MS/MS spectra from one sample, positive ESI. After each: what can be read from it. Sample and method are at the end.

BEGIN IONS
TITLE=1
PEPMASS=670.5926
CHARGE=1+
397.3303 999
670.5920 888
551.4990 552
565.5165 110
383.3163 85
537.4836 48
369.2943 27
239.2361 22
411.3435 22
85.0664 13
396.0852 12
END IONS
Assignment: Lipid: TG 37:0 (C40H76O6, [M+NH4]+). Eluted at 9.1 min.
Fragment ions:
  670.5920 precursor
  565.5165 C36H69O4+
  397.3303 C24H45O4+
  383.3163 C23H43O4+

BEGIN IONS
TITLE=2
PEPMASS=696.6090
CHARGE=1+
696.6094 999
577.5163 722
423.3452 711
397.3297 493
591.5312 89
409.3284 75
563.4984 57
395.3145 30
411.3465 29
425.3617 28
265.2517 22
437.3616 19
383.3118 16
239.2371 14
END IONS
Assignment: Level 3: TG 39:1 | C42H78O6 | [M+NH4]+. Eluted at 9.1 min.
Fragment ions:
  696.6094 precursor
  577.5163 C37H69O4+
  423.3452 C26H47O4+
  411.3465 C25H47O4+
  397.3297 C24H45O4+
  395.3145 C24H43O4+

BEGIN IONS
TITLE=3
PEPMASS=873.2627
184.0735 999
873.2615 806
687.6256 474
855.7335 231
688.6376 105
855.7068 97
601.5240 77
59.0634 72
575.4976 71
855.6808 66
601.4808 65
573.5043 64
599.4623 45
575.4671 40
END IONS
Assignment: No confident match or formula. Eluted at 9.1 min.

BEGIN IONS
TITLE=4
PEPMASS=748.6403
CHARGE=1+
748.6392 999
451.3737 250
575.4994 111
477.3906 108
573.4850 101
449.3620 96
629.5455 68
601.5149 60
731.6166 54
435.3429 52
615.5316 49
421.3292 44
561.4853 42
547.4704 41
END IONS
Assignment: Lipid: TG 43:3 (C46H82O6, [M+NH4]+). Eluted at 9.2 min.
Fragment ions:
  748.6392 precursor
  731.6166 C46H83O6+ (loss of NH3)
  615.5316 C40H71O4+
  573.4850 C37H65O4+
  561.4853 C36H65O4+
  547.4704 C35H63O4+
  449.3620 C28H49O4+
  421.3292 C26H45O4+

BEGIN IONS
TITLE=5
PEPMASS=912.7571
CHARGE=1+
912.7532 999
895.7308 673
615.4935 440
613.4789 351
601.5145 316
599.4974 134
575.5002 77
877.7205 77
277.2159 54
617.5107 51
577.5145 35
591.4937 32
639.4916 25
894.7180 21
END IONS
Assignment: Precursor ion composition C57H102NO7+; no structure assigned. Eluted at 9.3 min.
Fragment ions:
  617.5107 C39H69O5+
  575.5002 C37H67O4+
  277.2159 C18H29O2+

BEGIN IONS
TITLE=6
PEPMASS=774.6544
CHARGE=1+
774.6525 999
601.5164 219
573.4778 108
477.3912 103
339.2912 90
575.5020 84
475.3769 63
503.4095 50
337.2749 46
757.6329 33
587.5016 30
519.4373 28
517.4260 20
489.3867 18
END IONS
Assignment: Formula only (level 4): ion C48H88NO6+; adduct uncertain. Eluted at 9.3 min.
Fragment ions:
  757.6329 C48H85O6+ (loss of NH3)
  601.5164 C39H69O4+
  587.5016 C38H67O4+
  575.5020 C37H67O4+
  573.4778 C36H63NO4+•
  517.4260 C33H57O4+
  503.4095 C32H55O4+
  477.3912 C30H53O4+
  475.3769 C30H51O4+
  339.2912 C21H39O3+
  337.2749 C21H37O3+

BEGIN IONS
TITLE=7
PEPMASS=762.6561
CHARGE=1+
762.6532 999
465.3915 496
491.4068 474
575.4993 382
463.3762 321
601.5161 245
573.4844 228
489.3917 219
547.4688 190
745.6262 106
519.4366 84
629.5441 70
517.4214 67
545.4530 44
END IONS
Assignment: Precursor ion composition C47H88NO6+; no structure assigned. Eluted at 9.4 min.
Fragment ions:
  762.6532 precursor
  601.5161 C39H69O4+
  573.4844 C37H65O4+
  491.4068 C31H55O4+
  489.3917 C31H53O4+
  465.3915 C29H53O4+
  463.3762 C29H51O4+

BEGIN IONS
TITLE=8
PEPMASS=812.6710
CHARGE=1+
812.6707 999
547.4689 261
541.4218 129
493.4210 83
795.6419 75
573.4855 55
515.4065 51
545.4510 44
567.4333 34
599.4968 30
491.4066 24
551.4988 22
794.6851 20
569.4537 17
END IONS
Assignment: The ion is best explained as C51H90NO6+. Eluted at 9.4 min.
Fragment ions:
  812.6707 precursor
  573.4855 C37H65O4+
  569.4537 C37H61O4+
  567.4333 C36H57NO4+•
  547.4689 C35H63O4+
  515.4065 C33H55O4+
  491.4066 C31H55O4+

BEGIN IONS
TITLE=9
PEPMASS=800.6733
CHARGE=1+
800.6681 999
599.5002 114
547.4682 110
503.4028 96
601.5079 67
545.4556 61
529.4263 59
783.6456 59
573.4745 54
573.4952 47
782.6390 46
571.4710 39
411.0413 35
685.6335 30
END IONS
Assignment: Precursor ion composition C50H90NO6+; no structure assigned. Eluted at 9.4 min.
Fragment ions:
  783.6456 C50H87O6+ (loss of NH3)
  782.6390 C50H86O6+•
  601.5079 C38H67NO4+•
  599.5002 C39H67O4+
  573.4745 C36H63NO4+•
  571.4710 C37H63O4+
  545.4556 C35H61O4+
  529.4263 C34H57O4+

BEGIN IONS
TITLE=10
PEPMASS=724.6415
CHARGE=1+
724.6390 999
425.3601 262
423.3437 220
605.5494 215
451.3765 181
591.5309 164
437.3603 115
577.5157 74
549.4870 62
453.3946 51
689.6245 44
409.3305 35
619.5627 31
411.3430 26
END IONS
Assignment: [M+NH4]+ of TG 41:1, C44H82O6 (rule-based lipid annotation). Eluted at 9.4 min.
Fragment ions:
  724.6390 precursor
  619.5627 C40H75O4+
  605.5494 C39H73O4+
  577.5157 C37H69O4+
  549.4870 C35H65O4+
  453.3946 C28H53O4+
  451.3765 C28H51O4+
  437.3603 C27H49O4+
  425.3601 C26H49O4+
  409.3305 C25H45O4+

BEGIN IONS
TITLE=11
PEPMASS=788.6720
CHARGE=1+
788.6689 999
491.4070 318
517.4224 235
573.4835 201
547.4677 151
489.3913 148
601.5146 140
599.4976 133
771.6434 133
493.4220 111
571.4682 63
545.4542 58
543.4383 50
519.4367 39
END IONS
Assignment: Precursor ion composition C49H90NO6+; no structure assigned. Eluted at 9.5 min.
Fragment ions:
  788.6689 precursor
  545.4542 C35H61O4+
  543.4383 C35H59O4+
  517.4224 C33H57O4+
  491.4070 C31H55O4+
  489.3913 C31H53O4+

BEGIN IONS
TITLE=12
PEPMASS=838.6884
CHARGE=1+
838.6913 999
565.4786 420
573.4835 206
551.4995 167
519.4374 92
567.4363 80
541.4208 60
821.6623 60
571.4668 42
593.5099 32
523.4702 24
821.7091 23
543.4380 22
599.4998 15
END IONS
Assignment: Lipid: TG 50:7 (C53H88O6, [M+NH4]+). Eluted at 9.5 min.
Fragment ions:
  838.6913 precursor
  821.6623 C53H89O6+ (loss of NH3)
  543.4380 C35H59O4+
  523.4702 C33H63O4+

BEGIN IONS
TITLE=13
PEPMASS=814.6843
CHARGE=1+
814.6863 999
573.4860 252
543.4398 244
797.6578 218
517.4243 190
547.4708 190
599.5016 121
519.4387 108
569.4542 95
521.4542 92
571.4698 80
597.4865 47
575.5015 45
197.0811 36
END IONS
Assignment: Level 4: C51H92NO6+. Eluted at 9.5 min.
Fragment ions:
  814.6863 precursor
  599.5016 C39H67O4+
  597.4865 C39H65O4+
  575.5015 C37H67O4+
  573.4860 C37H65O4+
  571.4698 C37H63O4+
  569.4542 C37H61O4+
  547.4708 C35H63O4+
  543.4398 C35H59O4+
  521.4542 C33H61O4+
  519.4387 C33H59O4+
  517.4243 C33H57O4+
  197.0811 C10H13O4+

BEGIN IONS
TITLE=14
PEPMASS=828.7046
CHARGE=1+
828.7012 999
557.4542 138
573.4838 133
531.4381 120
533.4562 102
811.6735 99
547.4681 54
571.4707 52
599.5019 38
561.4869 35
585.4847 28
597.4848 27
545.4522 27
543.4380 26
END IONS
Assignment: Formula only (level 4): ion C52H94NO6+; adduct uncertain. Eluted at 9.7 min.
Fragment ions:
  828.7012 precursor
  599.5019 C39H67O4+
  597.4848 C39H65O4+
  585.4847 C38H65O4+
  571.4707 C37H63O4+
  561.4869 C36H65O4+
  557.4542 C36H61O4+
  543.4380 C35H59O4+
  533.4562 C34H61O4+
  531.4381 C34H59O4+

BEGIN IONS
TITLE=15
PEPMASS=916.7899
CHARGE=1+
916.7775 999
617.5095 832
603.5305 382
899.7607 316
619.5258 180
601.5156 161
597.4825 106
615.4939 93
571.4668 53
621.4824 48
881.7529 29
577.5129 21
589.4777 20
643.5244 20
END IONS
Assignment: The ion is C55H107NNaO7+. This ion alone may not settle the call. Confidence 0.94. Eluted at 9.7 min.
Fragment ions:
  619.5258 C37H72NaO5+
  617.5095 C37H70NaO5+
  615.4939 C37H68NaO5+
  603.5305 C37H72NaO4+
  601.5156 C37H70NaO4+
  571.4668 C35H64NaO4+

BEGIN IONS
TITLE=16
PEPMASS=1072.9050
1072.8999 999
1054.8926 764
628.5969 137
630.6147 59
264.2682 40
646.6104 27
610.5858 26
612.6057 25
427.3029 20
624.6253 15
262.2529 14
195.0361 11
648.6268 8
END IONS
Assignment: Unknown. Eluted at 9.8 min.

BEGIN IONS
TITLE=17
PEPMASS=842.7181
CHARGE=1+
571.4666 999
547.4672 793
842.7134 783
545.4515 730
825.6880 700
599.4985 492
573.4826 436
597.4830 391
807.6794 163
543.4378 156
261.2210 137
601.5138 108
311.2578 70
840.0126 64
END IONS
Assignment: Formula only (level 4): ion C53H96NO6+; adduct uncertain. Eluted at 9.8 min.
Fragment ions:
  543.4378 C35H59O4+
  311.2578 C19H35O3+
  261.2210 C18H29O+

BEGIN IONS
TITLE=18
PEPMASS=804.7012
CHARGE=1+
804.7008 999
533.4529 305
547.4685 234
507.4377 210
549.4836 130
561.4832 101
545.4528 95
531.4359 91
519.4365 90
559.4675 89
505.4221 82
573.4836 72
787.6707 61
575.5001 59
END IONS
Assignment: The ion is best explained as C50H94NO6+. Eluted at 9.8 min.
Fragment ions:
  804.7008 precursor
  575.5001 C37H67O4+

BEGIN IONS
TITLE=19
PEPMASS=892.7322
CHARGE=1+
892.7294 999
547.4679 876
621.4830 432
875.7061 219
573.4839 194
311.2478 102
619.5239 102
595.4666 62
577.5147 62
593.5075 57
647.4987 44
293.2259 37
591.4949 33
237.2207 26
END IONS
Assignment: The ion is best explained as C57H98NO6+. Eluted at 9.9 min.
Fragment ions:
  293.2259 C22H29+

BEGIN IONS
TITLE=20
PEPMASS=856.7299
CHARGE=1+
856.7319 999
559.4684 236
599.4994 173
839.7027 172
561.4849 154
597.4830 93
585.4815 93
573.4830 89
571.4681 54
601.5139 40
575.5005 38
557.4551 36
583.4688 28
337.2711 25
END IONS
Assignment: The ion is best explained as C54H98NO6+. Eluted at 10.0 min.
Fragment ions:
  856.7319 precursor
  583.4688 C38H63O4+
  575.5005 C37H67O4+
  561.4849 C36H65O4+
  557.4551 C36H61O4+

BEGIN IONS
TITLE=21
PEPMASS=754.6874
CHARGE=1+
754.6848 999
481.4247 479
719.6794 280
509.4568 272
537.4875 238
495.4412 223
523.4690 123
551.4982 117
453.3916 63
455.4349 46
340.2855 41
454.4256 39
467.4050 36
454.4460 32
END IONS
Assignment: Precursor ion composition C46H92NO6+; no structure assigned. Eluted at 10.0 min.
Fragment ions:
  754.6848 precursor
  537.4875 C34H65O4+
  509.4568 C32H61O4+
  495.4412 C31H59O4+
  481.4247 C30H57O4+
  454.4256 C28H56NO3+
  453.3916 C28H53O4+
  340.2855 C20H38NO3+

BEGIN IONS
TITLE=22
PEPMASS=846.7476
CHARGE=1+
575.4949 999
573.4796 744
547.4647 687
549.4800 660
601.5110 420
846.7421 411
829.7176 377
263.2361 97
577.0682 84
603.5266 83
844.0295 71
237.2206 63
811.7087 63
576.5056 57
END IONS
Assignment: The ion is C53H100NO6+. Confidence 1.00. Eluted at 10.2 min.
Fragment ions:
  601.5110 C38H67NO4+•
  575.4949 C36H65NO4+•
  573.4796 C36H63NO4+•
  549.4800 C34H63NO4+•
  547.4647 C34H61NO4+•
  263.2361 C18H31O+
  237.2206 C16H29O+

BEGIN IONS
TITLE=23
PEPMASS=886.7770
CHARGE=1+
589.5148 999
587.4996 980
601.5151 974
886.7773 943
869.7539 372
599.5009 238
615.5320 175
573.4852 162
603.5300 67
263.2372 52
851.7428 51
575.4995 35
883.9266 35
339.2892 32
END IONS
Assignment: Formula only (level 4): ion C56H104NO6+; adduct uncertain. Eluted at 10.3 min.
Fragment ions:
  886.7773 precursor
  615.5320 C40H71O4+
  599.5009 C39H67O4+
  573.4852 C37H65O4+
  263.2372 C18H31O+

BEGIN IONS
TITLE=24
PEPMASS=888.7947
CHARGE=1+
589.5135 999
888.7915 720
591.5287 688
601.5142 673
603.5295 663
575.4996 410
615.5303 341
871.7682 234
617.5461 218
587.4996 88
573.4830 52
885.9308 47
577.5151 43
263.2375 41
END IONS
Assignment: Precursor ion composition C56H106NO6+; no structure assigned. Eluted at 10.6 min.
Fragment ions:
  263.2375 C18H31O+

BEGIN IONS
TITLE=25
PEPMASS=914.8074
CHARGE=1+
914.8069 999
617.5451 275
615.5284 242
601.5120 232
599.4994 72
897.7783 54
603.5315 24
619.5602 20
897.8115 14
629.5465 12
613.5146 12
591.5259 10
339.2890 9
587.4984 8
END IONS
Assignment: Formula only (level 4): ion C58H108NO6+; adduct uncertain. Eluted at 10.7 min.
Fragment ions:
  603.5315 C39H71O4+
  601.5120 C38H67NO4+•

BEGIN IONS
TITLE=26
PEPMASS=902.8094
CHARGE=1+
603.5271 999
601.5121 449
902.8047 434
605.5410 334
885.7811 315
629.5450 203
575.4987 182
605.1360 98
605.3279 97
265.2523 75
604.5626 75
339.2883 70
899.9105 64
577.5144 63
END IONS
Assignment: The ion is C57H108NO6+. Confidence 1.00. Eluted at 10.7 min.
Fragment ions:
  605.5410 C38H71NO4+•
  603.5271 C38H69NO4+•
  601.5121 C38H67NO4+•
  339.2883 C21H39O3+
  265.2523 C18H33O+

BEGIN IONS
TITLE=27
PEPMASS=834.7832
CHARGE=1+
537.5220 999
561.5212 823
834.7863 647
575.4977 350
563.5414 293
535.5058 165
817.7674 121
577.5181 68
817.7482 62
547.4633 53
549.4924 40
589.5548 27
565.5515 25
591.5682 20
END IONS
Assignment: Likely formula C53H100O5 ([M+NH4]+, ion C53H104NO5+). Confidence 1.00. Eluted at 10.8 min.
Fragment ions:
  834.7863 precursor
  817.7674 C53H101O5+ (loss of NH3)
  577.5181 C37H69O4+
  563.5414 C37H71O3+
  561.5212 C37H69O3+
  537.5220 C35H69O3+
  535.5058 C35H67O3+

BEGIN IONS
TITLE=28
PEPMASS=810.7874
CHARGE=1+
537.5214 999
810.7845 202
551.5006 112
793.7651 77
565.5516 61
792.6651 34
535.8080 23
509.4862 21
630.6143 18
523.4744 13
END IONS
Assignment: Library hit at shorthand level: TG O-48:0 | C51H100O5 | [M+NH4]+. Sum composition; the individual chains are not resolved. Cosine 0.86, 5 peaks. Eluted at 11.0 min.
Fragment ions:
  810.7845 precursor
  537.5214 C35H69O3+

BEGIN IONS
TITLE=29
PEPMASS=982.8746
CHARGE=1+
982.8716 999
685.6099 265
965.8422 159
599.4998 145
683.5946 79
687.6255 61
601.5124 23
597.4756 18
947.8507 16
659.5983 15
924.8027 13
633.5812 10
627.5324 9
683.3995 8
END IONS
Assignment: Level 4: C63H116NO6+. Eluted at 11.0 min.
Fragment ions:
  982.8716 precursor
  947.8507 C63H111O5+ (loss of H2O + NH3)
  924.8027 C59H106NO6+ (loss of C4H10)
  687.6255 C45H83O4+
  685.6099 C45H81O4+
  683.5946 C45H79O4+
  659.5983 C43H79O4+

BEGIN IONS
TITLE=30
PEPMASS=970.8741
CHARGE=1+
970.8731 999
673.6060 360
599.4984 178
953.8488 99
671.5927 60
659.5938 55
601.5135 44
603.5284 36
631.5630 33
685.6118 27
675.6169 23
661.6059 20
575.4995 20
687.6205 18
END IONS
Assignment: The ion is C62H116NO6+. Confidence 0.99. Eluted at 11.1 min.
Fragment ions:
  970.8731 precursor
  953.8488 C62H113O6+ (loss of NH3)
  685.6118 C45H81O4+
  673.6060 C43H79NO4+•
  659.5938 C43H79O4+
  631.5630 C41H75O4+

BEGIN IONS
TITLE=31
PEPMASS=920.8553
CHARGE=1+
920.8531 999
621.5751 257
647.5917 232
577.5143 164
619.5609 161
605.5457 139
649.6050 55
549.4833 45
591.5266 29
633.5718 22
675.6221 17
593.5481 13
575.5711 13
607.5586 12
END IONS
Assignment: Precursor ion composition C58H114NO6+; no structure assigned. Eluted at 11.2 min.
Fragment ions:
  593.5481 C38H73O4+
  591.5266 C37H69NO4+•

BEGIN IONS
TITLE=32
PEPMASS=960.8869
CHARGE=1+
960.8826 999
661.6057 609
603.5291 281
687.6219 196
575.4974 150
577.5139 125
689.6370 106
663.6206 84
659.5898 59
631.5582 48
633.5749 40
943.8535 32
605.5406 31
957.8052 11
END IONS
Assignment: The ion is best explained as C61H118NO6+. Eluted at 11.4 min.
Fragment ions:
  689.6370 C44H83NO4+•
  687.6219 C44H81NO4+•
  661.6057 C42H79NO4+•

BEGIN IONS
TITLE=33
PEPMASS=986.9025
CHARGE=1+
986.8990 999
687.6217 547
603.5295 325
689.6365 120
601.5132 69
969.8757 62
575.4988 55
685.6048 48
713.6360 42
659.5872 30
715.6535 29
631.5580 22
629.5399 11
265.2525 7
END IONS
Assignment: Formula only (level 4): ion C63H120NO6+; adduct uncertain. Eluted at 11.4 min.
Fragment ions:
  689.6365 C44H83NO4+•
  687.6217 C44H81NO4+•

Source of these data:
Source given for the study: Mus musculus
Material: Sciatic Nerve
Health: control
Genotype: db/m control
Method: positive ion mode
Dataset: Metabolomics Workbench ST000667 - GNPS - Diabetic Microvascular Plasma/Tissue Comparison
